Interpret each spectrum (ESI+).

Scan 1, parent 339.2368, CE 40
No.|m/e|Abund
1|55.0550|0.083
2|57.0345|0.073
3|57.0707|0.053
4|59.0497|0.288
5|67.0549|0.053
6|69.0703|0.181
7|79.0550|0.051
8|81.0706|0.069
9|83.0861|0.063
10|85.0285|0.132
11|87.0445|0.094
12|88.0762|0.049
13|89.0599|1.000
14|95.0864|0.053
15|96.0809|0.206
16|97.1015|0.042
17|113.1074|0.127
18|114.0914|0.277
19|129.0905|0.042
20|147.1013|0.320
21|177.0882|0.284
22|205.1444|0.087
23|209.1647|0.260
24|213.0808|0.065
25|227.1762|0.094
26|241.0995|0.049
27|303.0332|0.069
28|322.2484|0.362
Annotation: Ion C16H35O7+, likely [M+H]+ of C16H34O7; structure open. Likely class: Organooxygen compounds. (p = 0.97). RT = 6.2 min.
Annotated peaks: 205.1444: C10H21O4+ (C6H14O3 lost) | 147.1013: C7H15O3+ (C9H20O4 lost) | 129.0905: C7H13O2+ | 97.1015: C7H13+ | 95.0864: C7H11+ | 89.0599: C4H9O2+ | 87.0445: C4H7O2+ | 85.0285: C4H5O2+ | 83.0861: C6H11+ | 81.0706: C6H9+ | 79.0550: C6H7+ | 69.0703: C5H9+ | 67.0549: C5H7+ | 59.0497: C3H7O+ | 57.0707: C4H9+ | 57.0345: C3H5O+ | 55.0550: C4H7+
Structure candidates for C16H34O7 [M+H]+, most likely first: CC(O)COC(C)COC(C)COC(C)COCCOCCO 0.09 | CC(CO)OCC(C)OCC(C)OCC(C)OCCOCCO (in silico) 0.03 | something else 0.88

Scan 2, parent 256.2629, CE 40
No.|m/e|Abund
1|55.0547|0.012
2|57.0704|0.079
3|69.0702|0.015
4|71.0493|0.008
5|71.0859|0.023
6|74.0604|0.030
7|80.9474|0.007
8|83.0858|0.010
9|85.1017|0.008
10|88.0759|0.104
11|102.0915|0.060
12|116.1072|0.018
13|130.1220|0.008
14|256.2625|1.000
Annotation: Putatively Palmitamide (C16H33NO, [M+H]+): C(CCCCCCCCCCCC)CCC(N)=O Shorthand FA 16:0 amide. Branching and double-bond position are not determined by this spectrum. (Lipids and lipid-like molecules / Fatty Acyls). RT = 6.2 min.
Annotated peaks: 256.2625: C16H34NO+ (precursor) | 130.1220: C7H16NO+ (C9H18 lost) | 116.1072: C6H14NO+ (C10H20 lost) | 102.0915: C5H12NO+ (C11H22 lost) | 88.0759: C4H10NO+ (C12H24 lost) | 85.1017: C6H13+ (C10H21NO lost) | 83.0858: C6H11+ (C10H23NO lost) | 74.0604: C3H8NO+ (C13H26 lost) | 71.0859: C5H11+ (C11H23NO lost) | 71.0493: C4H7O+ (C12H27N lost) | 69.0702: C5H9+ (C11H25NO lost) | 57.0704: C4H9+ (C12H25NO lost) | 55.0547: C4H7+

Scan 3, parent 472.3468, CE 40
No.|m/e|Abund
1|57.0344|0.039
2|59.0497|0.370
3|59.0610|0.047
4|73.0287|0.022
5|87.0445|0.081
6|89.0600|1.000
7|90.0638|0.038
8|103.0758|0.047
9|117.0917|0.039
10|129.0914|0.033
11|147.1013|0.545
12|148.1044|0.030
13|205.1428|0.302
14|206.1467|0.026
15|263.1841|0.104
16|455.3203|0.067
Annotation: Ion C22H50NO9+, likely [M+NH4]+ of C22H46O9; structure open. Likely class: Organooxygen compounds. (p = 0.99). RT = 6.2 min.
Annotated peaks: 455.3203: C22H47O9+ (NH3 lost) | 205.1428: C10H21O4+ | 147.1013: C7H15O3+ | 103.0758: C5H11O2+ | 89.0600: C4H9O2+ | 87.0445: C4H7O2+ | 59.0497: C3H7O+

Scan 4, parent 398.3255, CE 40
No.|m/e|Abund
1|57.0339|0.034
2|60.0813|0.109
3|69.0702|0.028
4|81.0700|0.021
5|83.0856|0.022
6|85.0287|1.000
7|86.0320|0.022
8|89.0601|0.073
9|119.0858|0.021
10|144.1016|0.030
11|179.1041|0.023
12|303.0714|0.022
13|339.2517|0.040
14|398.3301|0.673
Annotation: CAR 16:1, C23H43NO4, [M+H]+; acylcarnitine by its class-specific fragments. RT = 6.2 min.
Annotated peaks: 398.3301: C23H44NO4+ (precursor) | 85.0287: C4H5O2+ | 60.0813: C3H10N+

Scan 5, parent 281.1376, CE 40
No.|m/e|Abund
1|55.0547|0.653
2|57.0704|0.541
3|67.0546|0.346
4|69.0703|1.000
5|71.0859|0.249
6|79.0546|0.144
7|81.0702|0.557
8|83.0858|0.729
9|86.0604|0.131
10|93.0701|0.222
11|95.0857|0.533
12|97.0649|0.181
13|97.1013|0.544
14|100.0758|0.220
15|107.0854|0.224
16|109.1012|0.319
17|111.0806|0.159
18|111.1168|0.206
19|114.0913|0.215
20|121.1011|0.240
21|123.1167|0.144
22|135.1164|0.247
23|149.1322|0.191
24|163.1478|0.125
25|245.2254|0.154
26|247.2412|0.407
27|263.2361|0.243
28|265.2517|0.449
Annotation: The ion is C15H21O5+. Possibly formed in the source. (p = 0.99). RT = 6.2 min.
Annotated peaks: 163.1478: C12H19+ (C3H2O5 lost) | 149.1322: C11H17+ (C4H4O5 lost) | 135.1164: C10H15+ (C5H6O5 lost) | 123.1167: C9H15+ (C6H6O5 lost) | 121.1011: C9H13+ (C6H8O5 lost) | 111.1168: C8H15+ (C7H6O5 lost) | 111.0806: C7H11O+ (C8H10O4 lost) | 109.1012: C8H13+ (C7H8O5 lost) | 107.0854: C8H11+ (C7H10O5 lost) | 97.1013: C7H13+ (C8H8O5 lost) | 97.0649: C6H9O+ (C9H12O4 lost) | 95.0857: C7H11+ (C8H10O5 lost) | 93.0701: C7H9+ (C8H12O5 lost) | 83.0858: C6H11+ (C9H10O5 lost) | 81.0702: C6H9+ | 79.0546: C6H7+ | 71.0859: C5H11+ | 69.0703: C5H9+ | 67.0546: C5H7+ | 57.0704: C4H9+ | 55.0547: C4H7+

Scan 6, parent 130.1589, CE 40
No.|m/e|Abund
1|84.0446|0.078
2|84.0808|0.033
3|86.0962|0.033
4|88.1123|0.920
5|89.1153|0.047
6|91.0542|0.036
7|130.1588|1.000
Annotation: The ion is C8H20N+. Likely class: Organonitrogen compounds. (p = 1.00). RT = 6.2 min.
Annotated peaks: 130.1588: C8H20N+ (precursor) | 88.1123: C5H14N+ (C3H6 lost)

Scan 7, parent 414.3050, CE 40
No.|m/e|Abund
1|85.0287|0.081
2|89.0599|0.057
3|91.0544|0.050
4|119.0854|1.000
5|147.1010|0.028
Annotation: The ion is C19H44NO8+. Another ion of the same compound would help confirm this. (p = 0.94). RT = 6.2 min.
Annotated peaks: 119.0854: C9H11+ | 91.0544: C7H7+ | 89.0599: C4H9O2+ | 85.0287: C4H5O2+

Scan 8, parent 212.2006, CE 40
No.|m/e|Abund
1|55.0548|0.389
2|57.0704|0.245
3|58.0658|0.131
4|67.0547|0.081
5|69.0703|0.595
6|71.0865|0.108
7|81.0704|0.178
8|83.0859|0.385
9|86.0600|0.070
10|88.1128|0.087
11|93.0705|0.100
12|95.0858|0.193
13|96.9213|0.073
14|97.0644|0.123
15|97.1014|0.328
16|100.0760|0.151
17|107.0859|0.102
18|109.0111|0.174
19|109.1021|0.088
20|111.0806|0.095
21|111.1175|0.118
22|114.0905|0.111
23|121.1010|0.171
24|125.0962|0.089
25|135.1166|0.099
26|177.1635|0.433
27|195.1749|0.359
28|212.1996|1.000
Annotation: The ion is C13H26NO+. (p = 1.00). RT = 6.2 min.
Annotated peaks: 212.1996: C13H26NO+ (precursor) | 195.1749: C13H23O+ (NH3 lost) | 177.1635: C13H21+ (H2O + NH3 lost) | 135.1166: C10H15+ (C3H11NO lost) | 125.0962: C8H13O+ (C5H13N lost) | 111.1175: C8H15+ (C5H11NO lost) | 111.0806: C7H11O+ (C6H15N lost) | 109.1021: C8H13+ (C5H13NO lost) | 107.0859: C8H11+ (C5H15NO lost) | 100.0760: C5H10NO+ (C8H16 lost) | 97.1014: C7H13+ (C6H13NO lost) | 97.0644: C6H9O+ (C7H17N lost) | 95.0858: C7H11+ (C6H15NO lost) | 93.0705: C7H9+ (C6H17NO lost) | 88.1128: C5H14N+ (C8H12O lost) | 86.0600: C4H8NO+ (C9H18 lost) | 83.0859: C6H11+ (C7H15NO lost) | 81.0704: C6H9+ (C7H17NO lost) | 71.0865: C5H11+ (C8H15NO lost) | 69.0703: C5H9+ (C8H17NO lost) | 67.0547: C5H7+ (C8H19NO lost) | 58.0658: C3H8N+ (C10H18O lost) | 57.0704: C4H9+ (C9H17NO lost) | 55.0548: C4H7+ (C9H19NO lost)

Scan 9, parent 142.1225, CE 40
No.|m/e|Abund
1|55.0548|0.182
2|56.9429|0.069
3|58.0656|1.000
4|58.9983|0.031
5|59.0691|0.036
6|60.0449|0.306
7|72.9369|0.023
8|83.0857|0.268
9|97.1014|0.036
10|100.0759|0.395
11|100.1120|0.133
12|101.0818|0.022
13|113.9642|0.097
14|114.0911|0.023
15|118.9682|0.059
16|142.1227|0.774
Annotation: The ion is C8H16NO+. (p = 0.99). RT = 6.2 min.
Annotated peaks: 142.1227: C8H16NO+ (precursor) | 100.1120: C6H14N+ (C2H2O lost) | 100.0759: C5H10NO+ (C3H6 lost) | 83.0857: C6H11+ (C2H5NO lost) | 60.0449: C2H6NO+ (C6H10 lost) | 58.0656: C3H8N+ (C5H8O lost) | 55.0548: C4H7+ (C4H9NO lost)

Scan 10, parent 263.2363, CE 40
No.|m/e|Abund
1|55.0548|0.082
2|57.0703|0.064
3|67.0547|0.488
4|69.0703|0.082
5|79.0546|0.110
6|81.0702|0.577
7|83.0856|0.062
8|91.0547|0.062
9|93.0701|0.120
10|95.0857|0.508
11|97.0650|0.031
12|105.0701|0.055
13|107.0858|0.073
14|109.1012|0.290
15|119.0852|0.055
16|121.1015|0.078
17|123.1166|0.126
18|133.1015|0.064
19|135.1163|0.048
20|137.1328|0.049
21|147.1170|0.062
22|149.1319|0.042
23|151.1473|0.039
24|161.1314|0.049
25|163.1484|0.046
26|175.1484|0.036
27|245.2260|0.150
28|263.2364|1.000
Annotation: The ion is C18H31O+. Likely class: Fatty Acyls. (p = 1.00). RT = 6.3 min.
Annotated peaks: 263.2364: C18H31O+ (precursor) | 245.2260: C18H29+ (H2O lost) | 175.1484: C13H19+ (C5H12O lost) | 163.1484: C12H19+ (C6H12O lost) | 149.1319: C11H17+ (C7H14O lost) | 147.1170: C11H15+ (C7H16O lost) | 137.1328: C10H17+ (C8H14O lost) | 135.1163: C10H15+ (C8H16O lost) | 133.1015: C10H13+ (C8H18O lost) | 123.1166: C9H15+ (C9H16O lost) | 121.1015: C9H13+ (C9H18O lost) | 119.0852: C9H11+ (C9H20O lost) | 109.1012: C8H13+ (C10H18O lost) | 107.0858: C8H11+ (C10H20O lost) | 105.0701: C8H9+ (C10H22O lost) | 97.0650: C6H9O+ (C12H22 lost) | 95.0857: C7H11+ (C11H20O lost) | 93.0701: C7H9+ (C11H22O lost) | 91.0547: C7H7+ (C11H24O lost) | 83.0856: C6H11+ (C12H20O lost) | 81.0702: C6H9+ (C12H22O lost) | 79.0546: C6H7+ (C12H24O lost) | 69.0703: C5H9+ (C13H22O lost) | 67.0547: C5H7+ (C13H24O lost) | 57.0703: C4H9+ | 55.0548: C4H7+

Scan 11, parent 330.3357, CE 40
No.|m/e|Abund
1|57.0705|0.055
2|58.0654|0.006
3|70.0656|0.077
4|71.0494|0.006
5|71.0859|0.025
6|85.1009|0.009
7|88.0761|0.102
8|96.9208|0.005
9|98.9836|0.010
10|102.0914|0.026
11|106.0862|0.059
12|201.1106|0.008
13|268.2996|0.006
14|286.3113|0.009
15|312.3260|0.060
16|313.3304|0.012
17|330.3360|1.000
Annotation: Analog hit: Lauryldiethanolamine | CCCCCCCCCCCCN(CCO)CCO | [M+H]+ | delta +56.0626 | +C4H8. Formula C20H43NO2, [M+H]+. Probably C4H8 more (longer chain); the site is not known. The link is tentative. RT = 6.3 min.
Annotated peaks: 330.3360: C20H44NO2+ (precursor) | 312.3260: C20H42NO+ (H2O lost) | 286.3113: C18H40NO+ (C2H4O lost) | 268.2996: C18H38N+ (C2H6O2 lost) | 106.0862: C4H12NO2+ | 102.0914: C5H12NO+ | 88.0761: C4H10NO+ | 85.1009: C6H13+ | 71.0859: C5H11+ | 70.0656: C4H8N+ | 58.0654: C3H8N+ | 57.0705: C4H9+

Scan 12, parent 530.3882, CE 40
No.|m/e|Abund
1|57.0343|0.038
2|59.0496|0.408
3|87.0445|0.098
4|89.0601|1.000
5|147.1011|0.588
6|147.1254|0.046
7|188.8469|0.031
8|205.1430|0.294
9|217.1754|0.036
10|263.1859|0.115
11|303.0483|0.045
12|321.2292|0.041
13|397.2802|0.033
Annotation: Ion C25H56NO10+, likely [M+NH4]+ of C25H52O10; structure open. (p = 0.96). RT = 6.3 min.
Annotated peaks: 263.1859: C13H27O5+ | 205.1430: C10H21O4+ | 147.1011: C7H15O3+ | 89.0601: C4H9O2+ | 87.0445: C4H7O2+ | 59.0496: C3H7O+
Structure candidates for C25H52O10 [M+NH4]+, most likely first: CC(CO)OCC(C)OCC(C)OCC(C)OCC(C)OCC(C)OCC(C)OCCOCCO (in silico) 0.08 | COCC(O)COC(C)COC(C)COC(C)COC(C)COC(C)COC(C)COC(C)CO 0.03 | something else 0.89

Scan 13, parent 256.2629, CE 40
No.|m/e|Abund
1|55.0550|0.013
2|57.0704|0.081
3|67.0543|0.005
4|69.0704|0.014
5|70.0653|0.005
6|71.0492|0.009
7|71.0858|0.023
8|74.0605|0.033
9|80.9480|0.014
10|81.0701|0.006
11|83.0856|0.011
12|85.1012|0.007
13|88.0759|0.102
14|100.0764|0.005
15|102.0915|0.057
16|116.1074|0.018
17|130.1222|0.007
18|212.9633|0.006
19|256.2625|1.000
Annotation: [M+H]+, C16H33NO, CCCCCCCCCCCCCCCC(N)=O, Palmitamide [level 2] Branching and double-bond position are not determined by this spectrum. Class: Fatty Acyls. RT = 6.3 min.
Annotated peaks: 256.2625: C16H34NO+ (precursor) | 130.1222: C7H16NO+ (C9H18 lost) | 116.1074: C6H14NO+ (C10H20 lost) | 102.0915: C5H12NO+ (C11H22 lost) | 100.0764: C5H10NO+ (C11H24 lost) | 88.0759: C4H10NO+ (C12H24 lost) | 85.1012: C6H13+ (C10H21NO lost) | 83.0856: C6H11+ (C10H23NO lost) | 81.0701: C6H9+ (C10H25NO lost) | 74.0605: C3H8NO+ (C13H26 lost) | 71.0858: C5H11+ (C11H23NO lost) | 71.0492: C4H7O+ (C12H27N lost) | 69.0704: C5H9+ (C11H25NO lost) | 67.0543: C5H7+ (C11H27NO lost) | 57.0704: C4H9+ (C12H25NO lost) | 55.0550: C4H7+

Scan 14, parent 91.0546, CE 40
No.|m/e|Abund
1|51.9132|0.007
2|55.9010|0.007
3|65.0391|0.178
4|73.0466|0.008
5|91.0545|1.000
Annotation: The ion is C7H7+. (p = 0.96). RT = 6.3 min.
Annotated peaks: 91.0545: C7H7+ (precursor) | 65.0391: C5H5+ (C2H2 lost)

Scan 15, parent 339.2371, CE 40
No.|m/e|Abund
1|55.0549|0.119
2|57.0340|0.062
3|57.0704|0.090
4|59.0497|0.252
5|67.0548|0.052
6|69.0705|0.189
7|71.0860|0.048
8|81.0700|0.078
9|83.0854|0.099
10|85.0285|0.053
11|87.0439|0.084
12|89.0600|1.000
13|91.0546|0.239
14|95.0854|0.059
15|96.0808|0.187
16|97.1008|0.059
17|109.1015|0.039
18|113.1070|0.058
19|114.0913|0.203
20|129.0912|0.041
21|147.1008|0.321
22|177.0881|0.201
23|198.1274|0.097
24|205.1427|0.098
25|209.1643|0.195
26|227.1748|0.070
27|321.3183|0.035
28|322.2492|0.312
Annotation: Ion C16H35O7+, likely [M+H]+ of C16H34O7; structure open. Likely class: Organooxygen compounds. (p = 0.97). RT = 6.3 min.
Annotated peaks: 205.1427: C10H21O4+ (C6H14O3 lost) | 147.1008: C7H15O3+ (C9H20O4 lost) | 129.0912: C7H13O2+ | 97.1008: C7H13+ | 95.0854: C7H11+ | 91.0546: C7H7+ | 89.0600: C4H9O2+ | 87.0439: C4H7O2+ | 85.0285: C4H5O2+ | 83.0854: C6H11+ | 81.0700: C6H9+ | 71.0860: C5H11+ | 69.0705: C5H9+ | 67.0548: C5H7+ | 59.0497: C3H7O+ | 57.0704: C4H9+ | 57.0340: C3H5O+ | 55.0549: C4H7+
Structure candidates for C16H34O7 [M+H]+, most likely first: CC(O)COC(C)COC(C)COC(C)COCCOCCO 0.09 | CC(CO)OCC(C)OCC(C)OCC(C)OCCOCCO (in silico) 0.03 | something else 0.88

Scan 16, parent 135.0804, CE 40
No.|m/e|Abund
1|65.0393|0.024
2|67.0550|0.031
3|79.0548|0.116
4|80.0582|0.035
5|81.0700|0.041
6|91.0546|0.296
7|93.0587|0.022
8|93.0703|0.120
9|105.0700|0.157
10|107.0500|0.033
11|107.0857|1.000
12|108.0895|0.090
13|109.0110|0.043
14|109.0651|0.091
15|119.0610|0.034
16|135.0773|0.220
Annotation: The ion is C9H11O+. Likely class: Benzene and substituted derivatives. Possibly formed in the source. (p = 1.00). RT = 6.3 min.
Annotated peaks: 109.0651: C7H9O+ (C2H2 lost) | 107.0857: C8H11+ (CO lost) | 105.0700: C8H9+ (CH2O lost) | 93.0703: C7H9+ (C2H2O lost) | 91.0546: C7H7+ (C2H4O lost) | 81.0700: C6H9+ (C3H2O lost) | 79.0548: C6H7+ (C3H4O lost)

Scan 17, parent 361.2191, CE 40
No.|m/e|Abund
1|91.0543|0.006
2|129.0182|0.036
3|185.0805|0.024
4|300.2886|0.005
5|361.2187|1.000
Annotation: Ion C16H34NaO7+, likely [M+Na]+ of C16H34O7; structure open. Likely class: Organooxygen compounds. Another ion of the same compound would help confirm this. (p = 0.92). RT = 6.3 min.
Annotated peaks: 361.2187: C16H34NaO7+ (precursor) | 185.0805: C9H13O4+ (C7H21NaO3 lost) | 129.0182: C5H5O4+ | 91.0543: C7H7+

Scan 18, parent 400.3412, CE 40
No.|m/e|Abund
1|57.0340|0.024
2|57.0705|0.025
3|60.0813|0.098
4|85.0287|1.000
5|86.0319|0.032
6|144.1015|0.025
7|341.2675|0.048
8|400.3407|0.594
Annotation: The ion is C23H46NO4+. Likely class: Fatty Acyls. (p = 1.00). RT = 6.3 min.
Annotated peaks: 400.3407: C23H46NO4+ (precursor) | 85.0287: C4H5O2+ | 60.0813: C3H10N+

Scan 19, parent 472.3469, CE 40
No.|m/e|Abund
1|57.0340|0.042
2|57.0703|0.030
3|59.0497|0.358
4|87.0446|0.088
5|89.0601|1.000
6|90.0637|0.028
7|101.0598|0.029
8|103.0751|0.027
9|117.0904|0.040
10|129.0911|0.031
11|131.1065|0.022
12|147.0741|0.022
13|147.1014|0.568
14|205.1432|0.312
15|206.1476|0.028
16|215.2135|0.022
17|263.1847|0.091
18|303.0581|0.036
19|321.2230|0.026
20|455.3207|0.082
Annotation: Ion C22H50NO9+, likely [M+NH4]+ of C22H46O9; structure open. Likely class: Organooxygen compounds. (p = 0.99). RT = 6.3 min.
Annotated peaks: 455.3207: C22H47O9+ (NH3 lost) | 205.1432: C10H21O4+ | 147.1014: C7H15O3+ | 117.0904: C6H13O2+ | 89.0601: C4H9O2+ | 87.0446: C4H7O2+ | 59.0497: C3H7O+ | 57.0340: C3H5O+

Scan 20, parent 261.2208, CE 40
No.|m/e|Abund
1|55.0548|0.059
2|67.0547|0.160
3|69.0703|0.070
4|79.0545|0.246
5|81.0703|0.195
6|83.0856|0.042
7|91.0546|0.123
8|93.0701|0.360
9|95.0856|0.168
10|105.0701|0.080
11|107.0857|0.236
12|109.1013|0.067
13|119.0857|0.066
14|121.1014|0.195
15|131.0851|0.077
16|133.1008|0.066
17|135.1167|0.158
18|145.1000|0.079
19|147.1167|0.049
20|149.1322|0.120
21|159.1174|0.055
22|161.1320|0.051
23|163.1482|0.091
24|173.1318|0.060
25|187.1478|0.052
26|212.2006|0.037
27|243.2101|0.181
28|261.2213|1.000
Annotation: The ion is C18H29O+. (p = 1.00). RT = 6.3 min.
Annotated peaks: 261.2213: C18H29O+ (precursor) | 243.2101: C18H27+ (H2O lost) | 187.1478: C14H19+ (C4H10O lost) | 173.1318: C13H17+ (C5H12O lost) | 163.1482: C12H19+ (C6H10O lost) | 161.1320: C12H17+ (C6H12O lost) | 159.1174: C12H15+ (C6H14O lost) | 149.1322: C11H17+ (C7H12O lost) | 147.1167: C11H15+ (C7H14O lost) | 135.1167: C10H15+ (C8H14O lost) | 133.1008: C10H13+ (C8H16O lost) | 131.0851: C10H11+ (C8H18O lost) | 121.1014: C9H13+ (C9H16O lost) | 119.0857: C9H11+ (C9H18O lost) | 109.1013: C8H13+ (C10H16O lost) | 107.0857: C8H11+ (C10H18O lost) | 105.0701: C8H9+ (C10H20O lost) | 95.0856: C7H11+ (C11H18O lost) | 93.0701: C7H9+ (C11H20O lost) | 91.0546: C7H7+ (C11H22O lost) | 83.0856: C6H11+ (C12H18O lost) | 81.0703: C6H9+ (C12H20O lost) | 79.0545: C6H7+ (C12H22O lost) | 69.0703: C5H9+ (C13H20O lost) | 67.0547: C5H7+ (C13H22O lost) | 55.0548: C4H7+

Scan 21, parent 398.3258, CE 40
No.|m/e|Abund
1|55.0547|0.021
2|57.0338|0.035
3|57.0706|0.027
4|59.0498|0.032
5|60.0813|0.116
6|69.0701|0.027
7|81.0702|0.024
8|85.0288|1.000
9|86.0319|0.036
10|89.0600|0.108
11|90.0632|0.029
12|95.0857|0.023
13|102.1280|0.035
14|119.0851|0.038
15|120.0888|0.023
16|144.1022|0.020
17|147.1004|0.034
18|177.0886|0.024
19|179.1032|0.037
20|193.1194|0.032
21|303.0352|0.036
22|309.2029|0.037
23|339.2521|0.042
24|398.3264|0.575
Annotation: acylcarnitine; CAR 16:1; C23H43NO4; [M+H]+. Double-bond position and branching are not determined. RT = 6.3 min.
Annotated peaks: 398.3264: C23H44NO4+ (precursor) | 339.2521: C20H35O4+ (C3H9N lost) | 85.0288: C4H5O2+ | 60.0813: C3H10N+

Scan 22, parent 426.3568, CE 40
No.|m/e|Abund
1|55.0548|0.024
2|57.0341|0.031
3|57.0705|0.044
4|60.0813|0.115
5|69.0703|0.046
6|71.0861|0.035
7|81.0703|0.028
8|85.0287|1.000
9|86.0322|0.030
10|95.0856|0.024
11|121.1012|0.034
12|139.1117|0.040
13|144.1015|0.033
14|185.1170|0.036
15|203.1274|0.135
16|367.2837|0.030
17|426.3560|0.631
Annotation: The ion is C25H48NO4+. Likely class: Fatty Acyls. (p = 1.00). RT = 6.3 min.
Annotated peaks: 426.3560: C25H48NO4+ (precursor) | 203.1274: C10H19O4+ | 85.0287: C4H5O2+ | 69.0703: C5H9+ | 60.0813: C3H10N+ | 57.0705: C4H9+

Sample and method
Species: Homo sapiens
Instrument: Thermo Q Exactive HF-X Orbitrap
Material: gastric cancer cells
Strain: SNU-668 Erastin-resistant
Genotype: ESRP1 knockdown (shRNA)
Method: positive ion mode
This injection: treatment: Knockout; sample source: siESRP1_1
Data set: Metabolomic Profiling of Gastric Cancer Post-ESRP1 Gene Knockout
